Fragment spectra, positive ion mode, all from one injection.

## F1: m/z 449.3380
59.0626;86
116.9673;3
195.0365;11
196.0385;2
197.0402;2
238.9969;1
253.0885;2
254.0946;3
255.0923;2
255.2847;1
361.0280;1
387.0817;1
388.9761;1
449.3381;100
Unknown. Retention time: 11.9 min.

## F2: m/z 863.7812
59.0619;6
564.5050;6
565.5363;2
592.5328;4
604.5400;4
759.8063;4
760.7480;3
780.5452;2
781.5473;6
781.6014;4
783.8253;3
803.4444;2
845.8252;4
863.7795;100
Unknown. Retention time: 13.2 min.

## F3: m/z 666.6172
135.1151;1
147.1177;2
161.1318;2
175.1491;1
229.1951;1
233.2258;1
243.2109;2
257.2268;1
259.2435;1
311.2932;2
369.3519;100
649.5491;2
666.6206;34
Fragments are those of a cholesteryl ester. Mass fits CE 18:2, C45H76O2, as [M+NH4]+. The chain is known only by its carbons and double bonds. Retention time: 16.2 min.
Peak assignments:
m/z 666.6206 precursor
m/z 369.3519 C27H45+

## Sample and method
Species: Homo sapiens
Material: fasted plasma
Method: positive mode QTOF
Clinical group: healthy control
Project: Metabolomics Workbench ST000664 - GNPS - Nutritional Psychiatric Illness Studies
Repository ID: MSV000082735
